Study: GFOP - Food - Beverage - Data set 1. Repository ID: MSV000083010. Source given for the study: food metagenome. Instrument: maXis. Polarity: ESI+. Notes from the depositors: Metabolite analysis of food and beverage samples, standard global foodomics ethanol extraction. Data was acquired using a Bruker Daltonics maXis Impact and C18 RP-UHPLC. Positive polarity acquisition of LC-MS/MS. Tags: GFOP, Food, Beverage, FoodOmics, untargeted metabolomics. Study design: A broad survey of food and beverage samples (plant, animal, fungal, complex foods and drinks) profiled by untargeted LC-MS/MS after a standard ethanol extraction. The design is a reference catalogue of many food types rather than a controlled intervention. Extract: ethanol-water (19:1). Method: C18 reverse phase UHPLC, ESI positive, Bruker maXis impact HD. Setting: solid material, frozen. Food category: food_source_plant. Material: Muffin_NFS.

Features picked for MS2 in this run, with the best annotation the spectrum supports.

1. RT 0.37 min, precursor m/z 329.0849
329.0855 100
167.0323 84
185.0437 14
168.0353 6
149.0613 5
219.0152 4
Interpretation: Likely formula C12H18O9 ([M+Na]+, ion C12H18NaO9+). (p = 0.99).
Peaks:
- 329.0855: C12H18NaO9+ (precursor)
- 219.0152: C7H7O8+
- 185.0437: C6H10NaO5+
- 167.0323: C6H8NaO4+
- 149.0613: C9H9O2+

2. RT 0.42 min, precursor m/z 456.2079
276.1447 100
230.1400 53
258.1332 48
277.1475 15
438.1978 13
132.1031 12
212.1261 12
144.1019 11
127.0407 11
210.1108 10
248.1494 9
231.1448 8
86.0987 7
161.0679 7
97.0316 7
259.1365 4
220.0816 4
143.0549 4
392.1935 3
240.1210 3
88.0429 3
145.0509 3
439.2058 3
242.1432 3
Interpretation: Likely formula C18H33NO12 ([M+H]+, ion C18H34NO12+). (p = 0.98).
Structure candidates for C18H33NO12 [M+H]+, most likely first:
- CC(C)CC(NCC1(O)OCC(O)C(OC2OC(CO)C(O)C(O)C2O)C1O)C(=O)O (0.23)
- CC(C)CC(NCC1(O)OC(CO)C(OC2OC(CO)C(O)C(O)C2O)C1O)C(=O)O (0.13)
- none of these (0.64)
Peaks:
- 438.1978: C18H32NO11+ (loss of H2O)
- 276.1447: C12H22NO6+
- 248.1494: C11H22NO5+
- 230.1400: C11H20NO4+
- 144.1019: C7H14NO2+
- 132.1031: C6H14NO2+

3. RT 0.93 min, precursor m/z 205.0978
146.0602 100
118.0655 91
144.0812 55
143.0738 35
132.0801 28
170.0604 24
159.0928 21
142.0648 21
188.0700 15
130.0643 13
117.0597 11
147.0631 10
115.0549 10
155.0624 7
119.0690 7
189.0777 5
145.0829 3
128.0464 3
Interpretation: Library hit: Tryptophan; C11H12N2O2; [M+H]+; NC(Cc1c[nH]c2ccccc12)C(=O)O. (Indoles and derivatives).
Peaks:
- 170.0604: C11H8NO+ (loss of H2O + NH3)
- 159.0928: C10H11N2+ tryptophan immonium
- 146.0602: C9H8NO+ (loss of C2H5NO)
- 144.0812: C10H10N+ (loss of CH3NO2)
- 143.0738: C10H9N+•
- 142.0648: C10H8N+ (loss of CH5NO2)
- 118.0655: C8H8N+ (loss of C3H5NO2)
- 115.0549: C9H7+ (loss of C2H6N2O2)

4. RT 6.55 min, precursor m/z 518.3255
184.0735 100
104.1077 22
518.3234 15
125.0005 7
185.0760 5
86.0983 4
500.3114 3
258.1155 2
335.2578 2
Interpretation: Fragments are those of a lysophosphatidylcholine. Mass fits LPC 18:3, C26H48NO7P, as [M+H]+.
Peaks:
- 518.3234: C26H49NO7P+ (precursor)
- 184.0735: C5H15NO4P+
- 125.0005: C2H6O4P+
- 104.1077: C5H14NO+

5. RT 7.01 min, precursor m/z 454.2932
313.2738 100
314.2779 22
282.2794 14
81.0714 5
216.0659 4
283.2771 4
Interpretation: lysophosphatidylethanolamine; LPE 16:0; C21H44NO7P; [M+H]+.
Peaks:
- 313.2738: C19H37O3+
- 282.2794: C18H36NO+

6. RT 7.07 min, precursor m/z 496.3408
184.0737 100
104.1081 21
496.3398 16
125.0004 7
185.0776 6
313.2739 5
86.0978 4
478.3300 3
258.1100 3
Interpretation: LPC 16:0, C24H50NO7P, [M+H]+; lysophosphatidylcholine by its class-specific fragments. Branching and the place of the chain on the backbone are not determined.
Peaks:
- 496.3398: C24H51NO7P+ (precursor)
- 313.2739: C19H37O3+
- 184.0737: C5H15NO4P+
- 125.0004: C2H6O4P+
- 104.1081: C5H14NO+
- 86.0978: C5H12N+

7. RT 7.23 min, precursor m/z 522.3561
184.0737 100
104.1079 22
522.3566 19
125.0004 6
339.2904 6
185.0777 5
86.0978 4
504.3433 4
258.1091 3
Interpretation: lysophosphatidylcholine; LPC 18:1; C26H52NO7P; [M+H]+.
Peaks:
- 522.3566: C26H53NO7P+ (precursor)
- 339.2904: C21H39O3+
- 184.0737: C5H15NO4P+
- 125.0004: C2H6O4P+
- 104.1079: C5H14NO+

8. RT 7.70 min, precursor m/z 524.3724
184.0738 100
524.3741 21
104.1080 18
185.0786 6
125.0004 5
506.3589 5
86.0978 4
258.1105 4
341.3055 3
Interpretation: LPC 18:0, C26H54NO7P, [M+H]+; lysophosphatidylcholine by its class-specific fragments. Branching and the place of the chain on the backbone are not determined.
Peaks:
- 524.3741: C26H55NO7P+ (precursor)
- 184.0738: C5H15NO4P+
- 125.0004: C2H6O4P+
- 104.1080: C5H14NO+
- 86.0978: C5H12N+

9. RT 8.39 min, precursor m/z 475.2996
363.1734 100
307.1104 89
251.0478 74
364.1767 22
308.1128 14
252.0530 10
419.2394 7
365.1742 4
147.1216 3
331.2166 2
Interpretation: Likely formula C28H43O4P ([M+H]+, ion C28H44O4P+). Likely class: Organic phosphoric acids and derivatives. (p = 0.90).
Structure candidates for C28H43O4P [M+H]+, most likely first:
- bis(2,4-ditert-butylphenyl) hydrogen phosphate, CC(C)(C)c1ccc(OP(=O)(O)Oc2ccc(C(C)(C)C)cc2C(C)(C)C)c(C(C)(C)C)c1 (0.30)
- bis(2,6-ditert-butylphenyl) hydrogen phosphate, CC(C)(C)c1cccc(C(C)(C)C)c1OP(=O)(O)Oc1c(C(C)(C)C)cccc1C(C)(C)C (0.07)
- CC(C)(C)CC(C)(C)c1ccc(OP(=O)(O)Oc2ccc(C(C)(C)CC(C)(C)C)cc2)cc1 (0.04)
- bis(3,5-ditert-butylphenyl) hydrogen phosphate, CC(C)(C)c1cc(OP(=O)(O)Oc2cc(C(C)(C)C)cc(C(C)(C)C)c2)cc(C(C)(C)C)c1 (0.03)
- none of these (0.56)
Peaks:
- 363.1734: C20H28O4P+
- 307.1104: C16H20O4P+
- 251.0478: C12H12O4P+

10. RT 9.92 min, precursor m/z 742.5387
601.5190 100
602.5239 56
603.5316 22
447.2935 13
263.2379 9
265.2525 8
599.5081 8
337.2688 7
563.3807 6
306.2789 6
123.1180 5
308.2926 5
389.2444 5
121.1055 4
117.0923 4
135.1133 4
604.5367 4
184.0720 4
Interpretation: [M+H]+ of PE 36:3, C41H76NO8P (rule-based lipid annotation).
Peaks:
- 601.5190: C39H69O4+
- 599.5081: C39H67O4+
- 263.2379: C18H31O+
- 123.1180: C9H15+
- 117.0923: C6H13O2+

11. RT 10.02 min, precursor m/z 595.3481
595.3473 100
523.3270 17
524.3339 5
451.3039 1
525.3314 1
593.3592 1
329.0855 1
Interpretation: Likely formula C30H52O10 ([M+Na]+, ion C30H52NaO10+). Likely class: Carboxylic acids and derivatives. (p = 0.97).
Structure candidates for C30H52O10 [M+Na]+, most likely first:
- CC(C)CCCCCCCCCCCCCCC(=O)OC(C)C(=O)OC(C)C(=O)OC(C)C(=O)OC(C)C(=O)O (0.23)
- CCCCCCCCCCCCCCCCCC(=O)OC(C)C(=O)OC(C)C(=O)OC(C)C(=O)OC(C)C(=O)O (0.15)
- none of these (0.62)
Peaks:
- 595.3473: C30H52NaO10+ (precursor)
- 451.3039: C24H44NaO6+
- 329.0855: C12H18NaO9+

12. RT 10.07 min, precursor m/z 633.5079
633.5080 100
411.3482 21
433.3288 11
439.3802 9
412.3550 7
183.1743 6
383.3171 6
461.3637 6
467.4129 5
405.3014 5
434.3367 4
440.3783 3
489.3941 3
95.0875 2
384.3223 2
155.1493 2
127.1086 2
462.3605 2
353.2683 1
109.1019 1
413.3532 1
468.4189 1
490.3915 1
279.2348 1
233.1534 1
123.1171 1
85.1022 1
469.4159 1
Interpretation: Likely formula C37H70O6 ([M+Na]+, ion C37H70NaO6+). Likely class: Glycerolipids. (p = 0.99).
Peaks:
- 633.5080: C37H70NaO6+ (precursor)
- 489.3941: C29H54NaO4+
- 467.4129: C29H55O4+
- 461.3637: C27H50NaO4+
- 439.3802: C27H51O4+
- 433.3288: C25H46NaO4+
- 411.3482: C25H47O4+
- 383.3171: C23H43O4+
- 353.2683: C19H38NaO4+
- 183.1743: C12H23O+
- 123.1171: C9H15+
- 109.1019: C8H13+

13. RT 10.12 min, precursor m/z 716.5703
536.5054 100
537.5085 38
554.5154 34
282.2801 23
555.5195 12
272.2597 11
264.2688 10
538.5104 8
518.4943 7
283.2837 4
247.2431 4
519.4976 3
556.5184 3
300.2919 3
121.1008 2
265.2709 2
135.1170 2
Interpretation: Likely formula C40H77NO9 ([M+H]+, ion C40H78NO9+). Likely class: Sphingolipids. (p = 0.99).
Peaks:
- 554.5154: C34H68NO4+
- 536.5054: C34H66NO3+
- 518.4943: C34H64NO2+
- 282.2801: C18H36NO+
- 272.2597: C16H34NO2+
- 264.2688: C18H34N+

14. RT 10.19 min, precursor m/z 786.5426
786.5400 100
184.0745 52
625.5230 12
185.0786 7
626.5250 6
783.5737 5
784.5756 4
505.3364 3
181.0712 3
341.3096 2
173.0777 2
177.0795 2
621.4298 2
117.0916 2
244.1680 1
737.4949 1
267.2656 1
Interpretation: Ion formula C44H78NNaO7P+; adduct and structure open. Likely class: Glycerophospholipids. This ion alone may not settle the call. (p = 0.92).
Peaks:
- 786.5400: C44H78NNaO7P+ (precursor)
- 625.5230: C41H69O4+

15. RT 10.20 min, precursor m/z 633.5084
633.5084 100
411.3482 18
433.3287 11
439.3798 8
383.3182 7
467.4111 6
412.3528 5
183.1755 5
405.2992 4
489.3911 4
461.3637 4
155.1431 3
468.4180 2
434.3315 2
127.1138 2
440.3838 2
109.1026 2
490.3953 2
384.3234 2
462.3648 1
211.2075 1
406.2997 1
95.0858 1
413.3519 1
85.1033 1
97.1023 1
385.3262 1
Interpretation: Likely formula C37H70O6 ([M+Na]+, ion C37H70NaO6+). Likely class: Glycerolipids. (p = 0.99).
Peaks:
- 633.5084: C37H70NaO6+ (precursor)
- 467.4111: C29H55O4+
- 461.3637: C27H50NaO4+
- 439.3798: C27H51O4+
- 411.3482: C25H47O4+
- 405.2992: C23H42NaO4+
- 383.3182: C23H43O4+
- 211.2075: C14H27O+
- 183.1755: C12H23O+
- 155.1431: C10H19O+
- 109.1026: C8H13+
- 95.0858: C7H11+

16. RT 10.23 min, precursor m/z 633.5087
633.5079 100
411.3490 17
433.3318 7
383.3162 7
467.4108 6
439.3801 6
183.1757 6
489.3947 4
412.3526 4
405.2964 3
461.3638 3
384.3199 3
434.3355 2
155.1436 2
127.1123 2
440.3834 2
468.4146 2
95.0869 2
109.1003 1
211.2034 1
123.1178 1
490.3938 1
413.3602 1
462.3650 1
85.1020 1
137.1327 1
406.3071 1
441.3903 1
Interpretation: Likely formula C37H70O6 ([M+Na]+, ion C37H70NaO6+). Likely class: Glycerolipids. (p = 0.99).
Peaks:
- 633.5079: C37H70NaO6+ (precursor)
- 489.3947: C29H54NaO4+
- 461.3638: C27H50NaO4+
- 439.3801: C27H51O4+
- 433.3318: C25H46NaO4+
- 411.3490: C25H47O4+
- 183.1757: C12H23O+
- 155.1436: C10H19O+
- 137.1327: C10H17+
- 127.1123: C8H15O+
- 123.1178: C9H15+
- 85.1020: C6H13+

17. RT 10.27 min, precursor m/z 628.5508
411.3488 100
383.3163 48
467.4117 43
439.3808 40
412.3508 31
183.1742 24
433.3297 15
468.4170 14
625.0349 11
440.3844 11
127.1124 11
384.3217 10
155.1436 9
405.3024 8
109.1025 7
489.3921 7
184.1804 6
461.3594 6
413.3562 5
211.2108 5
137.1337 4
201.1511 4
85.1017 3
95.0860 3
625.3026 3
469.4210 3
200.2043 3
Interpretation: Lipid: TG 34:0 (C37H70O6, [M+NH4]+).
Peaks:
- 467.4117: C29H55O4+
- 439.3808: C27H51O4+
- 411.3488: C25H47O4+
- 383.3163: C23H43O4+
- 183.1742: C12H23O+
- 155.1436: C10H19O+
- 127.1124: C8H15O+
- 109.1025: C8H13+

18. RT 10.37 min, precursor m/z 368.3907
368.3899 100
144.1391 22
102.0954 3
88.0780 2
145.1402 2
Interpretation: Likely formula C24H49NO ([M+H]+, ion C24H50NO+). (p = 0.98).
Structure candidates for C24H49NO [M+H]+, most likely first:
- N-hexadecyloctanamide, CCCCCCCCCCCCCCCCNC(=O)CCCCCCC (0.45)
- none of these (0.55)
Peaks:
- 368.3899: C24H50NO+ (precursor)
- 144.1391: C8H18NO+

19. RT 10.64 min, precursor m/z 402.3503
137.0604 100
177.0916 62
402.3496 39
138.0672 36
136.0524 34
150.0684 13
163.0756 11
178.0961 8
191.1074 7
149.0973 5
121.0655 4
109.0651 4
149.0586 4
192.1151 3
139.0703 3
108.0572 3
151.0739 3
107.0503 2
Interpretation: No annotation.

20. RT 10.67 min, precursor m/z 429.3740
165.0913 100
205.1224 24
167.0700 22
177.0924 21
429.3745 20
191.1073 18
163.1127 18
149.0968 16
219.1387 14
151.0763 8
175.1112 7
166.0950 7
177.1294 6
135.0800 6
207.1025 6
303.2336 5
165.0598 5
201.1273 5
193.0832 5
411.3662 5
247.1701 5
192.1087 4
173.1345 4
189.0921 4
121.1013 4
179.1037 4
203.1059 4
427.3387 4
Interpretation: Tentative composition C29H49O2+. (p = 0.58).
Peaks:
- 429.3745: C29H49O2+ (precursor)
- 303.2336: C20H31O2+
- 247.1701: C16H23O2+
- 219.1387: C14H19O2+
- 205.1224: C13H17O2+
- 201.1273: C14H17O+
- 191.1073: C12H15O2+
- 177.0924: C11H13O2+
- 165.0913: C10H13O2+
- 163.1127: C11H15O+
- 151.0763: C9H11O2+
- 149.0968: C10H13O+
- 135.0800: C9H11O+

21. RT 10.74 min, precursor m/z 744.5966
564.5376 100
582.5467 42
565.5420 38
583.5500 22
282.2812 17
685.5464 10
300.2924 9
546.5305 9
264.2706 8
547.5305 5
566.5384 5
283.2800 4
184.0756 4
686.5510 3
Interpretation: Lipid HexCer 36:1;O3 (C42H81NO9, [M+H]+); chains and positions are not fixed. (p = 0.98).
Peaks:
- 582.5467: C36H72NO4+
- 564.5376: C36H70NO3+
- 282.2812: C18H36NO+
- 264.2706: C18H34N+

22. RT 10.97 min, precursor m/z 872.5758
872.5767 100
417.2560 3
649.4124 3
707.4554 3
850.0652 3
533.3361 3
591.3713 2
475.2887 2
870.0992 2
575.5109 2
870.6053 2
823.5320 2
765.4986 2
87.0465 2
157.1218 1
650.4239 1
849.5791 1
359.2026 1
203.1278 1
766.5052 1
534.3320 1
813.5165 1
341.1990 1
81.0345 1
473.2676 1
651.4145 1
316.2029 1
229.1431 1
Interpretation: No annotation.
